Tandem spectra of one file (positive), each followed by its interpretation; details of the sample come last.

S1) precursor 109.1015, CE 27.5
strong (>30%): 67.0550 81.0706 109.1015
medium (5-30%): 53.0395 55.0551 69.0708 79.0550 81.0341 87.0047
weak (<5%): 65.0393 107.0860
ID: Composition C8H13+; not identified further.
Assigned peaks: 109.1015 C8H13+ (precursor); 81.0706 C6H9+ loss of C2H4; 79.0550 C6H7+ loss of C2H6; 69.0708 C5H9+ loss of C3H4; 67.0550 C5H7+ loss of C3H6; 65.0393 C5H5+ loss of C3H8; 55.0551 C4H7+ loss of C4H6; 53.0395 C4H5+ loss of C4H8

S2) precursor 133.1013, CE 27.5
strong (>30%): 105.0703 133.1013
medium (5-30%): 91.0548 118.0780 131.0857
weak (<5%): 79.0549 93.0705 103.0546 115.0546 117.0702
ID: Composition C10H13+; not identified further.
Assigned peaks: 133.1013 C10H13+ (precursor); 118.0780 C9H10+•; 117.0702 C9H9+ loss of CH4; 105.0703 C8H9+ loss of C2H4; 103.0546 C8H7+ loss of C2H6; 93.0705 C7H9+ loss of C3H4; 91.0548 C7H7+ loss of C3H6; 79.0549 C6H7+ loss of C4H6

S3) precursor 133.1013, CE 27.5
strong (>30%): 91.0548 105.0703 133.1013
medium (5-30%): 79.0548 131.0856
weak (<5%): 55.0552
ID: Composition C10H13+; not identified further.
Assigned peaks: 133.1013 C10H13+ (precursor); 105.0703 C8H9+ loss of C2H4; 91.0548 C7H7+ loss of C3H6; 79.0548 C6H7+ loss of C4H6; 55.0552 C4H7+ loss of C6H6

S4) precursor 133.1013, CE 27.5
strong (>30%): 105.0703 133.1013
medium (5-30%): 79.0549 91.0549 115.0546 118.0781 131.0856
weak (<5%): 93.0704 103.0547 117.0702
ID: Composition C10H13+; not identified further. Likely class: Benzene and substituted derivatives.
Assigned peaks: 133.1013 C10H13+ (precursor); 117.0702 C9H9+ loss of CH4; 105.0703 C8H9+ loss of C2H4; 103.0547 C8H7+ loss of C2H6; 93.0704 C7H9+ loss of C3H4; 91.0549 C7H7+ loss of C3H6; 79.0549 C6H7+ loss of C4H6

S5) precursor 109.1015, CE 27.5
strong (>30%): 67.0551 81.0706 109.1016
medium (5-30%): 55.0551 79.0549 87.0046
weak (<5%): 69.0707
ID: Composition C8H13+; not identified further.
Assigned peaks: 109.1016 C8H13+ (precursor); 81.0706 C6H9+ loss of C2H4; 79.0549 C6H7+ loss of C2H6; 69.0707 C5H9+ loss of C3H4; 67.0551 C5H7+ loss of C3H6; 55.0551 C4H7+ loss of C4H6

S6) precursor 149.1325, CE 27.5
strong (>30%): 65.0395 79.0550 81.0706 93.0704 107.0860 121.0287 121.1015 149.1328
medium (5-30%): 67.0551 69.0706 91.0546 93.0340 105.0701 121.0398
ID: Composition C11H17+; not identified further.
Assigned peaks: 149.1328 C11H17+ (precursor); 121.1015 C9H13+ loss of C2H4; 107.0860 C8H11+ loss of C3H6; 105.0701 C8H9+ loss of C3H8; 93.0704 C7H9+ loss of C4H8; 91.0546 C7H7+ loss of C4H10; 81.0706 C6H9+ loss of C5H8; 79.0550 C6H7+ loss of C5H10; 69.0706 C5H9+ loss of C6H8; 67.0551 C5H7+ loss of C6H10; 65.0395 C5H5+ loss of C6H12

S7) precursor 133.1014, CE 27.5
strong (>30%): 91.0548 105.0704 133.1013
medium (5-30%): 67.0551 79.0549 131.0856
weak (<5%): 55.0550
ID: Composition C10H13+; not identified further. Likely class: Benzene and substituted derivatives.
Assigned peaks: 133.1013 C10H13+ (precursor); 105.0704 C8H9+ loss of C2H4; 91.0548 C7H7+ loss of C3H6; 79.0549 C6H7+ loss of C4H6; 67.0551 C5H7+ loss of C5H6; 55.0550 C4H7+ loss of C6H6

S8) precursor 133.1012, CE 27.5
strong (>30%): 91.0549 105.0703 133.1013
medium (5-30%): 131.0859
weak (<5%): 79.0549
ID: Composition C10H13+; not identified further.
Assigned peaks: 133.1013 C10H13+ (precursor); 105.0703 C8H9+ loss of C2H4; 91.0549 C7H7+ loss of C3H6; 79.0549 C6H7+ loss of C4H6

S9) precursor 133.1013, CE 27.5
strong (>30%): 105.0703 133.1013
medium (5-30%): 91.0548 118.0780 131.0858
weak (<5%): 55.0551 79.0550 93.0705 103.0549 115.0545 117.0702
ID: Composition C10H13+; not identified further. Likely class: Benzene and substituted derivatives.
Assigned peaks: 133.1013 C10H13+ (precursor); 118.0780 C9H10+•; 117.0702 C9H9+ loss of CH4; 105.0703 C8H9+ loss of C2H4; 103.0549 C8H7+ loss of C2H6; 93.0705 C7H9+ loss of C3H4; 91.0548 C7H7+ loss of C3H6; 79.0550 C6H7+ loss of C4H6; 55.0551 C4H7+ loss of C6H6

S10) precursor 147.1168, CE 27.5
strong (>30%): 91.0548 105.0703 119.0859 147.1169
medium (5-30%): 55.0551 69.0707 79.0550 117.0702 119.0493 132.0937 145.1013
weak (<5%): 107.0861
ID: Composition C11H15+; not identified further.
Assigned peaks: 147.1169 C11H15+ (precursor); 119.0859 C9H11+ loss of C2H4; 117.0702 C9H9+ loss of C2H6; 107.0861 C8H11+ loss of C3H4; 105.0703 C8H9+ loss of C3H6; 91.0548 C7H7+ loss of C4H8; 79.0550 C6H7+ loss of C5H8; 69.0707 C5H9+ loss of C6H6; 55.0551 C4H7+ loss of C7H8

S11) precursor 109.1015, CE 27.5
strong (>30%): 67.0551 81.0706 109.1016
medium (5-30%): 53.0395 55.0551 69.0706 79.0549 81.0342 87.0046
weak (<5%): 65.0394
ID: Composition C8H13+; not identified further.
Assigned peaks: 109.1016 C8H13+ (precursor); 81.0706 C6H9+ loss of C2H4; 79.0549 C6H7+ loss of C2H6; 69.0706 C5H9+ loss of C3H4; 67.0551 C5H7+ loss of C3H6; 65.0394 C5H5+ loss of C3H8; 55.0551 C4H7+ loss of C4H6; 53.0395 C4H5+ loss of C4H8

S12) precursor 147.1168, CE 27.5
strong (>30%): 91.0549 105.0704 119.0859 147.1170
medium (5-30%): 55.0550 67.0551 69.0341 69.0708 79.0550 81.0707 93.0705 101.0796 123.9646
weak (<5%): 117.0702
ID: Composition C11H15+; not identified further.
Assigned peaks: 147.1170 C11H15+ (precursor); 119.0859 C9H11+ loss of C2H4; 117.0702 C9H9+ loss of C2H6; 105.0704 C8H9+ loss of C3H6; 93.0705 C7H9+ loss of C4H6; 91.0549 C7H7+ loss of C4H8; 81.0707 C6H9+ loss of C5H6; 79.0550 C6H7+ loss of C5H8; 69.0708 C5H9+ loss of C6H6; 67.0551 C5H7+ loss of C6H8; 55.0550 C4H7+ loss of C7H8

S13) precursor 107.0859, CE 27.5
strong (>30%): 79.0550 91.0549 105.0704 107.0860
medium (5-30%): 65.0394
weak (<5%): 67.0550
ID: Composition C8H11+; not identified further.
Structure candidates for C8H12O [M+H-H2O]+, most likely first: 2,5-dimethylcyclohexa-2,4-dien-1-ol, CC1=CC=C(C)C(O)C1 (7%); 1,5-dimethylcyclohexa-2,4-dien-1-ol, CC1=CC=CC(C)(O)C1 (6%); 1,4-dimethylcyclohexa-2,4-dien-1-ol, CC1=CCC(C)(O)C=C1 (5%); something else (82%)
Assigned peaks: 107.0860 C8H11+ (precursor); 91.0549 C7H7+ loss of CH4; 79.0550 C6H7+ loss of C2H4; 67.0550 C5H7+ loss of C3H4; 65.0394 C5H5+ loss of C3H6

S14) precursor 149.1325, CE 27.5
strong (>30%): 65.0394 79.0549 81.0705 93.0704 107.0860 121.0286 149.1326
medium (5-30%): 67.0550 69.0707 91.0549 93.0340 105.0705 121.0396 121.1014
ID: Composition C11H17+; not identified further.
Assigned peaks: 149.1326 C11H17+ (precursor); 121.1014 C9H13+ loss of C2H4; 107.0860 C8H11+ loss of C3H6; 105.0705 C8H9+ loss of C3H8; 93.0704 C7H9+ loss of C4H8; 91.0549 C7H7+ loss of C4H10; 81.0705 C6H9+ loss of C5H8; 79.0549 C6H7+ loss of C5H10; 69.0707 C5H9+ loss of C6H8; 67.0550 C5H7+ loss of C6H10; 65.0394 C5H5+ loss of C6H12

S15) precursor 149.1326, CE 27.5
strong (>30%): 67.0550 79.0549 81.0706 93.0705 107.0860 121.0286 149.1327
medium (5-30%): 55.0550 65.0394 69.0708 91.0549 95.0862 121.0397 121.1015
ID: Composition C11H17+; not identified further.
Assigned peaks: 149.1327 C11H17+ (precursor); 121.1015 C9H13+ loss of C2H4; 107.0860 C8H11+ loss of C3H6; 95.0862 C7H11+ loss of C4H6; 93.0705 C7H9+ loss of C4H8; 91.0549 C7H7+ loss of C4H10; 81.0706 C6H9+ loss of C5H8; 79.0549 C6H7+ loss of C5H10; 69.0708 C5H9+ loss of C6H8; 67.0550 C5H7+ loss of C6H10; 65.0394 C5H5+ loss of C6H12; 55.0550 C4H7+ loss of C7H10

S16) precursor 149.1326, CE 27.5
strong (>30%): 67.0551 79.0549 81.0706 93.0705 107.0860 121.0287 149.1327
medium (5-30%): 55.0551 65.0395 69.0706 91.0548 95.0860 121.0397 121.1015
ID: Composition C11H17+; not identified further.
Assigned peaks: 149.1327 C11H17+ (precursor); 121.1015 C9H13+ loss of C2H4; 107.0860 C8H11+ loss of C3H6; 95.0860 C7H11+ loss of C4H6; 93.0705 C7H9+ loss of C4H8; 91.0548 C7H7+ loss of C4H10; 81.0706 C6H9+ loss of C5H8; 79.0549 C6H7+ loss of C5H10; 69.0706 C5H9+ loss of C6H8; 67.0551 C5H7+ loss of C6H10; 65.0395 C5H5+ loss of C6H12; 55.0551 C4H7+ loss of C7H10

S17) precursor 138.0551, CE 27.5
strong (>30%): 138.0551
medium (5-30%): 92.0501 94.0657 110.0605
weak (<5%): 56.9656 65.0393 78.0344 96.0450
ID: Composition C7H8NO2+; not identified further. Likely class: Pyridines and derivatives.
Assigned peaks: 138.0551 C7H8NO2+ (precursor); 110.0605 C6H8NO+ loss of CO; 96.0450 C5H6NO+ loss of C2H2O; 94.0657 C6H8N+ loss of CO2; 92.0501 C6H6N+ loss of CH2O2; 78.0344 C5H4N+ loss of C2H4O2; 65.0393 C5H5+ loss of C2H3NO2

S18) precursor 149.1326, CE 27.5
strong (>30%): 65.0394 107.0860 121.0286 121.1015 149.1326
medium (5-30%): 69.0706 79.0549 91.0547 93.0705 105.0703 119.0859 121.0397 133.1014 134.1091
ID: Composition C11H17+; not identified further.
Assigned peaks: 149.1326 C11H17+ (precursor); 133.1014 C10H13+ loss of CH4; 121.1015 C9H13+ loss of C2H4; 119.0859 C9H11+ loss of C2H6; 107.0860 C8H11+ loss of C3H6; 105.0703 C8H9+ loss of C3H8; 93.0705 C7H9+ loss of C4H8; 91.0547 C7H7+ loss of C4H10; 79.0549 C6H7+ loss of C5H10; 69.0706 C5H9+ loss of C6H8; 65.0394 C5H5+ loss of C6H12

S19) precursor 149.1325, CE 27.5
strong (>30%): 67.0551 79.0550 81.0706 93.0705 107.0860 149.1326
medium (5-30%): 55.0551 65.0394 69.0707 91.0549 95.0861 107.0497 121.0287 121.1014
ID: Composition C11H17+; not identified further.
Assigned peaks: 149.1326 C11H17+ (precursor); 121.1014 C9H13+ loss of C2H4; 107.0860 C8H11+ loss of C3H6; 95.0861 C7H11+ loss of C4H6; 93.0705 C7H9+ loss of C4H8; 91.0549 C7H7+ loss of C4H10; 81.0706 C6H9+ loss of C5H8; 79.0550 C6H7+ loss of C5H10; 69.0707 C5H9+ loss of C6H8; 67.0551 C5H7+ loss of C6H10; 65.0394 C5H5+ loss of C6H12; 55.0551 C4H7+ loss of C7H10

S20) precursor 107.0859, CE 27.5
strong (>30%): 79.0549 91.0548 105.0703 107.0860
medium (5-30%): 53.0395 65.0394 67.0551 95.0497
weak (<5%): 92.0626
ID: Composition C8H11+; not identified further.
Structure candidates for C8H12O [M+H-H2O]+, most likely first: 2,5-dimethylcyclohexa-2,4-dien-1-ol, CC1=CC=C(C)C(O)C1 (7%); 1,5-dimethylcyclohexa-2,4-dien-1-ol, CC1=CC=CC(C)(O)C1 (6%); 1,4-dimethylcyclohexa-2,4-dien-1-ol, CC1=CCC(C)(O)C=C1 (5%); something else (82%)
Assigned peaks: 107.0860 C8H11+ (precursor); 91.0548 C7H7+ loss of CH4; 79.0549 C6H7+ loss of C2H4; 67.0551 C5H7+ loss of C3H4; 65.0394 C5H5+ loss of C3H6; 53.0395 C4H5+ loss of C4H6

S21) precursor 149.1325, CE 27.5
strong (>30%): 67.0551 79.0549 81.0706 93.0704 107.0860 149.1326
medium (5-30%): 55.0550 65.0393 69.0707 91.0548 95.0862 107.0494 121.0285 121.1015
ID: Composition C11H17+; not identified further.
Assigned peaks: 149.1326 C11H17+ (precursor); 121.1015 C9H13+ loss of C2H4; 107.0860 C8H11+ loss of C3H6; 95.0862 C7H11+ loss of C4H6; 93.0704 C7H9+ loss of C4H8; 91.0548 C7H7+ loss of C4H10; 81.0706 C6H9+ loss of C5H8; 79.0549 C6H7+ loss of C5H10; 69.0707 C5H9+ loss of C6H8; 67.0551 C5H7+ loss of C6H10; 65.0393 C5H5+ loss of C6H12; 55.0550 C4H7+ loss of C7H10

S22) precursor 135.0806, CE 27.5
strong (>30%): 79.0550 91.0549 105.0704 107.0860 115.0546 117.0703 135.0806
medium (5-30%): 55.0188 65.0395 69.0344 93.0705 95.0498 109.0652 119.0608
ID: Composition C9H11O+; not identified further.
Assigned peaks: 135.0806 C9H11O+ (precursor); 117.0703 C9H9+ loss of H2O; 109.0652 C7H9O+ loss of C2H2; 107.0860 C8H11+ loss of CO; 105.0704 C8H9+ loss of CH2O; 95.0498 C6H7O+ loss of C3H4; 93.0705 C7H9+ loss of C2H2O; 91.0549 C7H7+ loss of C2H4O; 79.0550 C6H7+ loss of C3H4O; 69.0344 C4H5O+ loss of C5H6; 65.0395 C5H5+ loss of C4H6O; 55.0188 C3H3O+ loss of C6H8

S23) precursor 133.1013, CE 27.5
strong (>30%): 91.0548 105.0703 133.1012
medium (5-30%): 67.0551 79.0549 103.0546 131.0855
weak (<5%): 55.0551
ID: Composition C10H13+; not identified further.
Assigned peaks: 133.1012 C10H13+ (precursor); 105.0703 C8H9+ loss of C2H4; 103.0546 C8H7+ loss of C2H6; 91.0548 C7H7+ loss of C3H6; 79.0549 C6H7+ loss of C4H6; 67.0551 C5H7+ loss of C5H6; 55.0551 C4H7+ loss of C6H6

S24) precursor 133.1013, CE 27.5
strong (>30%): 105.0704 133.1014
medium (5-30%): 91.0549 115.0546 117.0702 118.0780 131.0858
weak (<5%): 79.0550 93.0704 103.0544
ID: Composition C10H13+; not identified further. Likely class: Benzene and substituted derivatives.
Assigned peaks: 133.1014 C10H13+ (precursor); 118.0780 C9H10+•; 117.0702 C9H9+ loss of CH4; 105.0704 C8H9+ loss of C2H4; 103.0544 C8H7+ loss of C2H6; 93.0704 C7H9+ loss of C3H4; 91.0549 C7H7+ loss of C3H6; 79.0550 C6H7+ loss of C4H6

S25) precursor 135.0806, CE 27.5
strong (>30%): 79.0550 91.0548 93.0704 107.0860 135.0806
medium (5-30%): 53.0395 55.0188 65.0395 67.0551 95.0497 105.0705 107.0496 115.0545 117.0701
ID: Composition C9H11O+; not identified further.
Assigned peaks: 135.0806 C9H11O+ (precursor); 117.0701 C9H9+ loss of H2O; 107.0860 C8H11+ loss of CO; 107.0496 C7H7O+ loss of C2H4; 105.0705 C8H9+ loss of CH2O; 95.0497 C6H7O+ loss of C3H4; 93.0704 C7H9+ loss of C2H2O; 91.0548 C7H7+ loss of C2H4O; 79.0550 C6H7+ loss of C3H4O; 67.0551 C5H7+ loss of C4H4O; 65.0395 C5H5+ loss of C4H6O; 55.0188 C3H3O+ loss of C6H8; 53.0395 C4H5+ loss of C5H6O

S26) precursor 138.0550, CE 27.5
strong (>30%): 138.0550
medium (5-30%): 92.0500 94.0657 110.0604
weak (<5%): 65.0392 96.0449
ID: Composition C7H8NO2+; not identified further. Likely class: Pyridines and derivatives.
Assigned peaks: 138.0550 C7H8NO2+ (precursor); 110.0604 C6H8NO+ loss of CO; 96.0449 C5H6NO+ loss of C2H2O; 94.0657 C6H8N+ loss of CO2; 92.0500 C6H6N+ loss of CH2O2; 65.0392 C5H5+ loss of C2H3NO2

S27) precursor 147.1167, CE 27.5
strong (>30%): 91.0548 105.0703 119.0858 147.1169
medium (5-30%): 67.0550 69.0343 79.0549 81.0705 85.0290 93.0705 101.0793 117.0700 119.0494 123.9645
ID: Composition C11H15+; not identified further.
Assigned peaks: 147.1169 C11H15+ (precursor); 119.0858 C9H11+ loss of C2H4; 117.0700 C9H9+ loss of C2H6; 105.0703 C8H9+ loss of C3H6; 93.0705 C7H9+ loss of C4H6; 91.0548 C7H7+ loss of C4H8; 81.0705 C6H9+ loss of C5H6; 79.0549 C6H7+ loss of C5H8; 67.0550 C5H7+ loss of C6H8

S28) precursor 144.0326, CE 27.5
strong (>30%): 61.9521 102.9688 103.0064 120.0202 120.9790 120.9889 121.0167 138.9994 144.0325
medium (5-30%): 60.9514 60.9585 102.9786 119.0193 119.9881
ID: Unassigned.

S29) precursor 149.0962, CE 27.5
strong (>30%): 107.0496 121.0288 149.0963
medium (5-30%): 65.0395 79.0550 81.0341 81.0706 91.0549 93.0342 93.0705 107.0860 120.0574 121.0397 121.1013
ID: Composition C10H13O+; not identified further.
Assigned peaks: 149.0963 C10H13O+ (precursor); 121.1013 C9H13+ loss of CO; 120.0574 C8H8O+•; 107.0860 C8H11+ loss of C2H2O; 107.0496 C7H7O+ loss of C3H6; 93.0705 C7H9+ loss of C3H4O; 93.0342 C6H5O+ loss of C4H8; 91.0549 C7H7+ loss of C3H6O; 81.0706 C6H9+ loss of C4H4O; 81.0341 C5H5O+ loss of C5H8; 79.0550 C6H7+ loss of C4H6O; 65.0395 C5H5+ loss of C5H8O

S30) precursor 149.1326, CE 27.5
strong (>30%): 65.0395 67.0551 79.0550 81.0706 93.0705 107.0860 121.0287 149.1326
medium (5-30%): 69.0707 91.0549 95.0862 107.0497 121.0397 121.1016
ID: Composition C11H17+; not identified further.
Assigned peaks: 149.1326 C11H17+ (precursor); 121.1016 C9H13+ loss of C2H4; 107.0860 C8H11+ loss of C3H6; 95.0862 C7H11+ loss of C4H6; 93.0705 C7H9+ loss of C4H8; 91.0549 C7H7+ loss of C4H10; 81.0706 C6H9+ loss of C5H8; 79.0550 C6H7+ loss of C5H10; 69.0707 C5H9+ loss of C6H8; 67.0551 C5H7+ loss of C6H10; 65.0395 C5H5+ loss of C6H12

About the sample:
Source given for the study: Boehmeria nivea
Mass spectrometer: Q Exactive
Project: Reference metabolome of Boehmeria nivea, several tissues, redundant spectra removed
